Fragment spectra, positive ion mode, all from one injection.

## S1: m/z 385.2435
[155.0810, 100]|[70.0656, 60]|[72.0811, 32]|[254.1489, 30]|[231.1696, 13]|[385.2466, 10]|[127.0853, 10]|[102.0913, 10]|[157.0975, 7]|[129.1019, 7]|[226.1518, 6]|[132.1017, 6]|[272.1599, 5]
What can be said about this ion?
C18H33N4O5+; most likely C18H32N4O5 as [M+H]+. No structure assigned. Class: Polypeptides. Estimated probability 0.98.
Structure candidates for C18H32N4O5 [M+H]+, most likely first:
CC(C)CC(NC(=O)C(NC(=O)CNC(=O)C1CCCN1)C(C)C)C(=O)O (in silico) 0.10
CCC(C)C(NC(=O)C(NC(=O)CNC(=O)C1CCCN1)C(C)C)C(=O)O (in silico) 0.07
other 0.83
Peak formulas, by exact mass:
385.2466 C18H33N4O5+ (precursor)
272.1599 C12H22N3O4+
254.1489 C12H20N3O3+
231.1696 C11H23N2O3+
157.0975 C7H13N2O2+
155.0810 C7H11N2O2+
132.1017 C6H14NO2+
129.1019 C6H13N2O+
127.0853 C6H11N2O+
102.0913 C5H12NO+
72.0811 C4H10N+
70.0656 C4H8N+

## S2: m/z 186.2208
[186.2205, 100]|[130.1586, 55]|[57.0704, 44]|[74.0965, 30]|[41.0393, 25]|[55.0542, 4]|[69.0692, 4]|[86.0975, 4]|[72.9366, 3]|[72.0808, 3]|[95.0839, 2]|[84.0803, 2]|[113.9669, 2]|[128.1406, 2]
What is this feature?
Ion formula C12H28N+; adduct and structure open. Class: Organonitrogen compounds. Estimated probability 1.00.
Peak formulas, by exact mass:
186.2205 C12H28N+ (precursor)
130.1586 C8H20N+ (loss of C4H8)
86.0975 C5H12N+
74.0965 C4H12N+
72.0808 C4H10N+
69.0692 C5H9+
57.0704 C4H9+
55.0542 C4H7+
41.0393 C3H5+

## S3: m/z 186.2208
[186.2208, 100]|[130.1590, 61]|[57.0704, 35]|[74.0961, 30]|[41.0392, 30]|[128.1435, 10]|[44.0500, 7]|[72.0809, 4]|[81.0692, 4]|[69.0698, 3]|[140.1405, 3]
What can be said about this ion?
Ion formula C12H28N+; adduct and structure open. Class: Organonitrogen compounds. Estimated probability 1.00.
Peak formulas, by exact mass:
186.2208 C12H28N+ (precursor)
130.1590 C8H20N+ (loss of C4H8)
128.1435 C8H18N+ (loss of C4H10)
74.0961 C4H12N+
72.0809 C4H10N+
69.0698 C5H9+
57.0704 C4H9+
44.0500 C2H6N+
41.0392 C3H5+

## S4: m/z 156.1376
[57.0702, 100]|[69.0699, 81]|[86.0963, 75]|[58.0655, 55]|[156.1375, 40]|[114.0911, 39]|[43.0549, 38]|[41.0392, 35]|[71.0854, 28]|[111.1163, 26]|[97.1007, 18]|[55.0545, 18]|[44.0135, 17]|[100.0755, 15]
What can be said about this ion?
C9H18NO+; most likely C9H17NO as [M+H]+. No structure assigned. Estimated probability 0.96.
Peak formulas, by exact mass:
156.1375 C9H18NO+ (precursor)
114.0911 C6H12NO+ (loss of C3H6)
111.1163 C8H15+ (loss of CH3NO)
100.0755 C5H10NO+ (loss of C4H8)
97.1007 C7H13+ (loss of C2H5NO)
86.0963 C5H12N+ (loss of C4H6O)
71.0854 C5H11+ (loss of C4H7NO)
69.0699 C5H9+ (loss of C4H9NO)
58.0655 C3H8N+ (loss of C6H10O)
57.0702 C4H9+ (loss of C5H9NO)
55.0545 C4H7+
44.0135 CH2NO+
43.0549 C3H7+
41.0392 C3H5+

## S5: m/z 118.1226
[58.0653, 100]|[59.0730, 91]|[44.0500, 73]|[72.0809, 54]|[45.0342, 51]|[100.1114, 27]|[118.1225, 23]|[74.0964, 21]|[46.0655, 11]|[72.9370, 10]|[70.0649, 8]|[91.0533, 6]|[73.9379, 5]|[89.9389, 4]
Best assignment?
C6H15NO, [M+H]+: N,N-Diethylethanolamine or an isomer (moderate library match). CCN(CC)CCO. Belongs to Organic nitrogen compounds > Organonitrogen compounds.
Peak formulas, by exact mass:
118.1225 C6H16NO+ (precursor)
100.1114 C6H14N+ (loss of H2O)
74.0964 C4H12N+ (loss of C2H4O)
72.0809 C4H10N+ (loss of C2H6O)
70.0649 C4H8N+ (loss of C2H8O)
58.0653 C3H8N+ (loss of C3H8O)
46.0655 C2H8N+ (loss of C4H8O)
45.0342 C2H5O+ (loss of C4H11N)
44.0500 C2H6N+ (loss of C4H10O)

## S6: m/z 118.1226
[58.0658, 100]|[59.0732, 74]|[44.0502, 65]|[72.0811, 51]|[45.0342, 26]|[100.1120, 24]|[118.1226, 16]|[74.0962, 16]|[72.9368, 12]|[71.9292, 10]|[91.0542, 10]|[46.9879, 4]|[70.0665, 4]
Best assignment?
Tentative: N,N-Diethylethanolamine (C6H15NO, [M+H]+), N(CC)(CC)CCO, or a close isomer.
Peak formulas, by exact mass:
118.1226 C6H16NO+ (precursor)
100.1120 C6H14N+ (loss of H2O)
74.0962 C4H12N+ (loss of C2H4O)
72.0811 C4H10N+ (loss of C2H6O)
70.0665 C4H8N+ (loss of C2H8O)
58.0658 C3H8N+ (loss of C3H8O)
45.0342 C2H5O+ (loss of C4H11N)
44.0502 C2H6N+ (loss of C4H10O)

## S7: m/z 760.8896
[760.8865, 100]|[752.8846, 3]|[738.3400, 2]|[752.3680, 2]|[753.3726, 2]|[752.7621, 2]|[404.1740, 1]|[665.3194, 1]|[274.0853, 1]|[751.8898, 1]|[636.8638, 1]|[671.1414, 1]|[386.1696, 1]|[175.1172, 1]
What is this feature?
Unknown.

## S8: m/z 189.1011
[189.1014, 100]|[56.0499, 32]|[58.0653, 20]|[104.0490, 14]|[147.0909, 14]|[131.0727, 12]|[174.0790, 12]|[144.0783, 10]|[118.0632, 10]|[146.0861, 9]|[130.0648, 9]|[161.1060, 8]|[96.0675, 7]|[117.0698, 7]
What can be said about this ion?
C11H12N2O, [M+H]+: Antipyrine or an isomer (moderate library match). c1c(C)n(C)n(-c2ccccc2)c1=O. Belongs to Azoles.
Peak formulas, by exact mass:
189.1014 C11H13N2O+ (precursor)
161.1060 C10H13N2+ (loss of CO)
147.0909 C9H11N2+ (loss of C2H2O)
130.0648 C9H8N+ (loss of C2H5NO)
117.0698 C9H9+ (loss of C2H4N2O)
104.0490 C7H6N+ (loss of C4H7NO)
58.0653 C3H8N+
56.0499 C3H6N+

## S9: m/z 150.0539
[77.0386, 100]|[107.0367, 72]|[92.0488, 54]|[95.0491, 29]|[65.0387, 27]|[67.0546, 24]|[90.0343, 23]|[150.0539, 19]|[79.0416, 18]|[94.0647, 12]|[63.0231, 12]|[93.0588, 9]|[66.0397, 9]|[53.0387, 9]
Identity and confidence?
Ion formula C8H8NO2+; adduct and structure open. Estimated probability 1.00.
Structure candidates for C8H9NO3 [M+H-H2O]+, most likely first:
2-Amino-3-methoxybenzoic acid, COc1cccc(C(=O)O)c1N 0.16
other 0.84
Peak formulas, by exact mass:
150.0539 C8H8NO2+ (precursor)
95.0491 C6H7O+ (loss of C2HNO)
94.0647 C6H8N+ (loss of C2O2)
92.0488 C6H6N+ (loss of C2H2O2)
90.0343 C6H4N+ (loss of C2H4O2)
77.0386 C6H5+ (loss of C2H3NO2)
67.0546 C5H7+ (loss of C3HNO2)
65.0387 C5H5+ (loss of C3H3NO2)
63.0231 C5H3+ (loss of C3H5NO2)
53.0387 C4H5+ (loss of C4H3NO2)

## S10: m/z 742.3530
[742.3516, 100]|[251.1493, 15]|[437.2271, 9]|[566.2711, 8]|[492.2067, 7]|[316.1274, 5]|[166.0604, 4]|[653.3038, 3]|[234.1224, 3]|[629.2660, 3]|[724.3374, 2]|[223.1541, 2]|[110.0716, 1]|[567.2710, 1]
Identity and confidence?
C34H48N9O10+; most likely C34H47N9O10 as [M+H]+. No structure assigned. Class: Polypeptides. Estimated probability 0.97.
Peak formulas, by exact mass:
742.3516 C34H48N9O10+ (precursor)
724.3374 C34H46N9O9+ (loss of H2O)
653.3038 C31H41N8O8+ (loss of C3H7NO2)
166.0604 C7H8N3O2+
110.0716 C5H8N3+

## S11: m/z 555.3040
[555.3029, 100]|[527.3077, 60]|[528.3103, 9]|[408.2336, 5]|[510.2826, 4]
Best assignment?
C27H39N8O5+; most likely C27H38N8O5 as [M+H]+. No structure assigned. Class: Carboxylic acids and derivatives. Estimated probability 0.96.
Structure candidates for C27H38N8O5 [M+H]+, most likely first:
N=C(N)NCCCC1NC(=O)C(Cc2ccccc2)NC(=O)CNC(=O)C2CCCN2C(=O)C2CCCN2C1=O (in silico) 0.07
N=C(N)NCCCC1NC(=O)C2CCCN2C(=O)C(Cc2ccccc2)NC(=O)CNC(=O)C2CCCN2C1=O (in silico) 0.05
N=C(N)NCCCC1NC(=O)C2CCCN2C(=O)CNC(=O)C2CCCN2C(=O)C(Cc2ccccc2)NC1=O (in silico) 0.03
other 0.85
Peak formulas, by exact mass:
555.3029 C27H39N8O5+ (precursor)
527.3077 C26H39N8O4+ (loss of CO)
510.2826 C26H36N7O4+ (loss of CH3NO)
408.2336 C18H30N7O4+

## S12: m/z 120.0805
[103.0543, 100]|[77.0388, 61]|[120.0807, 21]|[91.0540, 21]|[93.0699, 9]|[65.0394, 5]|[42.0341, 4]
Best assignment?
Ion formula C8H10N+; adduct and structure open. Estimated probability 1.00.
Peak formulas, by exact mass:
120.0807 C8H10N+ (precursor)
103.0543 C8H7+ (loss of NH3)
93.0699 C7H9+ (loss of HCN)
91.0540 C7H7+ (loss of CH3N)
77.0388 C6H5+ (loss of C2H5N)
65.0394 C5H5+ (loss of C3H5N)
42.0341 C2H4N+ (loss of C6H6)

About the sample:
Organism or sample type: Homo sapiens
Mass spectrometer: 6545 Q-TOF LC/MS
Study: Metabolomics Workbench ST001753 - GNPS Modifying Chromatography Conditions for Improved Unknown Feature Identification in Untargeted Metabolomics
